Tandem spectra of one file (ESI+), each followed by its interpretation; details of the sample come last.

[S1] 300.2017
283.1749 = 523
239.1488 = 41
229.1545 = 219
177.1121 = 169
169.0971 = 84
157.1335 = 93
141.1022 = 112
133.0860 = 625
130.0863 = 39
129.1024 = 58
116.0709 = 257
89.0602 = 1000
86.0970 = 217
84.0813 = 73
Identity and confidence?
Ion formula C12H30NO7+; adduct and structure open. Class: Organooxygen compounds. Estimated probability 1.00. RT 153 s.
Assigned peaks: 283.1749: C12H27O7+; 239.1488: C10H23O6+; 133.0860: C6H13O3+; 89.0602: C4H9O2+

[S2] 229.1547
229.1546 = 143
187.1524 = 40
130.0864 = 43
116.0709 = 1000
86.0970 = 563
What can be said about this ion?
Ion formula C11H21N2O3+; adduct and structure open. Class: Carboxylic acids and derivatives. Estimated probability 1.00. RT 156 s.
Assigned peaks: 229.1546: C11H21N2O3+ precursor; 130.0864: C6H12NO2+; 116.0709: C5H10NO2+; 86.0970: C5H12N+

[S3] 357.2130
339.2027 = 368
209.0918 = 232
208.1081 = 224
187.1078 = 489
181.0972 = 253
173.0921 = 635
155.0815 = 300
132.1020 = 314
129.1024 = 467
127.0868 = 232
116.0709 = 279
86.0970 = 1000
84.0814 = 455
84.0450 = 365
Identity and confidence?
Ion C16H29N4O5+, likely [M+H]+ of C16H28N4O5; structure open. Estimated probability 0.97. RT 156 s.
Assigned peaks: 339.2027: C16H27N4O4+; 209.0918: C10H13N2O3+; 208.1081: C10H14N3O2+; 187.1078: C8H15N2O3+; 181.0972: C9H13N2O2+; 173.0921: C7H13N2O3+; 155.0815: C7H11N2O2+; 132.1020: C6H14NO2+; 129.1024: C6H13N2O+; 127.0868: C6H11N2O+; 116.0709: C5H10NO2+; 86.0970: C5H12N+; 84.0814: C5H10N+; 84.0450: C4H6NO+

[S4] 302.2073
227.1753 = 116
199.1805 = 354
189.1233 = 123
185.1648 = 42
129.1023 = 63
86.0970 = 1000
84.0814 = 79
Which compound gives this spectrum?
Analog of H-Leu-Ile-OH (CCC(C)C(NC(=O)C(N)CC(C)C)C(=O)O); mass difference +57.0215, +C2H3NO. (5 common, 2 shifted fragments) That gives C14H27N3O4 ([M+H]+). The formula is firmer than the structure. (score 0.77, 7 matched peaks). RT 157 s.
Assigned peaks: 199.1805: C11H23N2O+; 189.1233: C8H17N2O3+; 185.1648: C10H21N2O+; 129.1023: C6H13N2O+; 86.0970: C5H12N+; 84.0814: C5H10N+

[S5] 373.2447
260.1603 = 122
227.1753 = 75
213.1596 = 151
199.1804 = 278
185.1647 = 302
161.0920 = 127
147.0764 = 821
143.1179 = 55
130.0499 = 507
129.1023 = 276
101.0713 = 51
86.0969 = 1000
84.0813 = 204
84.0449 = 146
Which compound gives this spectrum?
Ion C17H33N4O5+, likely [M+H]+ of C17H32N4O5; structure open. Estimated probability 0.99. RT 157 s.
Assigned peaks: 260.1603: C11H22N3O4+; 227.1753: C12H23N2O2+; 213.1596: C11H21N2O2+; 199.1804: C11H23N2O+; 185.1647: C10H21N2O+; 161.0920: C6H13N2O3+; 147.0764: C5H11N2O3+; 143.1179: C7H15N2O+; 130.0499: C5H8NO3+; 129.1023: C6H13N2O+; 101.0713: C4H9N2O+; 86.0969: C5H12N+; 84.0813: C5H10N+; 84.0449: C4H6NO+

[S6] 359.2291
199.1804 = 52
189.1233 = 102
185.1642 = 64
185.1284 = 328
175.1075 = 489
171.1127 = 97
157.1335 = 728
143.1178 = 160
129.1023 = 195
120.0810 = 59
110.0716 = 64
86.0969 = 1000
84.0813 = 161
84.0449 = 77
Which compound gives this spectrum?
Ion C16H31N4O5+, likely [M+H]+ of C16H30N4O5; structure open. Class: Polypeptides. Estimated probability 0.96. RT 164 s.
Assigned peaks: 199.1804: C11H23N2O+; 189.1233: C8H17N2O3+; 185.1642: C10H21N2O+; 185.1284: C9H17N2O2+; 175.1075: C7H15N2O3+; 171.1127: C8H15N2O2+; 157.1335: C8H17N2O+; 143.1178: C7H15N2O+; 129.1023: C6H13N2O+; 120.0810: C8H10N+; 110.0716: C5H8N3+; 86.0969: C5H12N+; 84.0813: C5H10N+; 84.0449: C4H6NO+

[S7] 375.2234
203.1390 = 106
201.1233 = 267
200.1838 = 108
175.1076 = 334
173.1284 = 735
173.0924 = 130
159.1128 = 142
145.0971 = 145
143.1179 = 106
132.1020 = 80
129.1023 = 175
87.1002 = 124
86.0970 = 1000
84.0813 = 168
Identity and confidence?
Ion C16H31N4O6+, likely [M+H]+ of C16H30N4O6; structure open. Estimated probability 0.99. RT 164 s.
Assigned peaks: 203.1390: C9H19N2O3+; 201.1233: C9H17N2O3+; 175.1076: C7H15N2O3+; 173.1284: C8H17N2O2+; 173.0924: C7H13N2O3+; 159.1128: C7H15N2O2+; 145.0971: C6H13N2O2+; 143.1179: C7H15N2O+; 132.1020: C6H14NO2+; 129.1023: C6H13N2O+; 86.0970: C5H12N+; 84.0813: C5H10N+

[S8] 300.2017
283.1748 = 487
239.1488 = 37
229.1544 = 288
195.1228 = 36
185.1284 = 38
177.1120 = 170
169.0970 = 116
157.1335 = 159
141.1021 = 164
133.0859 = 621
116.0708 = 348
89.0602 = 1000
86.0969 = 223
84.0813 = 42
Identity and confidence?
Ion formula C12H30NO7+; adduct and structure open. Class: Organooxygen compounds. Estimated probability 1.00. RT 165 s.
Assigned peaks: 283.1748: C12H27O7+; 133.0859: C6H13O3+; 89.0602: C4H9O2+

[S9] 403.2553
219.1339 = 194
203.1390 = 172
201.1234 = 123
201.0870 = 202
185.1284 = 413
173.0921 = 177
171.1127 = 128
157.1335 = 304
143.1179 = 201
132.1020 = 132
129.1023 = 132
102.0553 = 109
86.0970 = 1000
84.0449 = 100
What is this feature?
Ion C18H35N4O6+, likely [M+H]+ of C18H34N4O6; structure open. Estimated probability 0.96. RT 165 s.
Assigned peaks: 219.1339: C9H19N2O4+; 203.1390: C9H19N2O3+; 201.1234: C9H17N2O3+; 201.0870: C8H13N2O4+; 185.1284: C9H17N2O2+; 173.0921: C7H13N2O3+; 171.1127: C8H15N2O2+; 157.1335: C8H17N2O+; 143.1179: C7H15N2O+; 132.1020: C6H14NO2+; 129.1023: C6H13N2O+; 102.0553: C4H8NO2+; 86.0970: C5H12N+; 84.0449: C4H6NO+

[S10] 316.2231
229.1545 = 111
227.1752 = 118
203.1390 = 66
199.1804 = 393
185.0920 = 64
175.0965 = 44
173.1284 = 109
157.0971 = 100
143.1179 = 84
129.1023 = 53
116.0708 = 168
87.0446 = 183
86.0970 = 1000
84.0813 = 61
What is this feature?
Ion C15H30N3O4+, likely [M+H]+ of C15H29N3O4; structure open. Estimated probability 0.97. RT 165 s.
Assigned peaks: 229.1545: C11H21N2O3+; 227.1752: C12H23N2O2+; 203.1390: C9H19N2O3+; 199.1804: C11H23N2O+; 185.0920: C8H13N2O3+; 175.0965: C8H15O4+; 173.1284: C8H17N2O2+; 157.0971: C7H13N2O2+; 143.1179: C7H15N2O+; 129.1023: C6H13N2O+; 116.0708: C5H10NO2+; 87.0446: C4H7O2+; 86.0970: C5H12N+; 84.0813: C5H10N+
Ranked candidates for C15H29N3O4 [M+H]+: Leu-Leu-Ala, CC(C)CC(N)C(=O)NC(CC(C)C)C(=O)NC(C)C(=O)O, p=13%; Leu-Ile-Ala, CCC(C)C(NC(=O)C(N)CC(C)C)C(=O)NC(C)C(=O)O, p=6%; Ile-Leu-Ala, CCC(C)C(N)C(=O)NC(CC(C)C)C(=O)NC(C)C(=O)O, p=5%; Ile-Ile-Ala, CCC(C)C(N)C(=O)NC(C(=O)NC(C)C(=O)O)C(C)CC, p=4%; other, p=72%

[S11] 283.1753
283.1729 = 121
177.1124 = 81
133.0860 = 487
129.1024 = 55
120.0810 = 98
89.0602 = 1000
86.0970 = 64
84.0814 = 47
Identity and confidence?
Putatively Hexaethylene glycol (C12H26O7, [M+H]+): OCCOCCOCCOCCOCCOCCO. (Organic oxygen compounds / Organooxygen compounds). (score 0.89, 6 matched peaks) Co-elutes with S8, which gives this ion as a fragment: possibly formed in the source. RT 166 s.
Assigned peaks: 283.1729: C12H27O7+ precursor; 177.1124: C8H17O4+; 133.0860: C6H13O3+; 89.0602: C4H9O2+

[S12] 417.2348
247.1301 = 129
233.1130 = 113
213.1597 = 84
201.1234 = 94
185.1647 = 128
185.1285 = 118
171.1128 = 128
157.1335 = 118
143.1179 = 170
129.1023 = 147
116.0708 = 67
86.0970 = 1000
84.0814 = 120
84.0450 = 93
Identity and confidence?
Ion C18H33N4O7+, likely [M+H]+ of C18H32N4O7; structure open. Estimated probability 0.94. RT 167 s.
Assigned peaks: 247.1301: C10H19N2O5+; 233.1130: C9H17N2O5+; 213.1597: C11H21N2O2+; 201.1234: C9H17N2O3+; 185.1647: C10H21N2O+; 185.1285: C9H17N2O2+; 171.1128: C8H15N2O2+; 157.1335: C8H17N2O+; 143.1179: C7H15N2O+; 129.1023: C6H13N2O+; 116.0708: C5H10NO2+; 86.0970: C5H12N+; 84.0814: C5H10N+; 84.0450: C4H6NO+

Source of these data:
Source given for the study: environmental samples
Acquired on: Q Exactive
Material: seawater dissolved organic matter
Extract: PPL solid-phase extraction
Method: positive mode
Study: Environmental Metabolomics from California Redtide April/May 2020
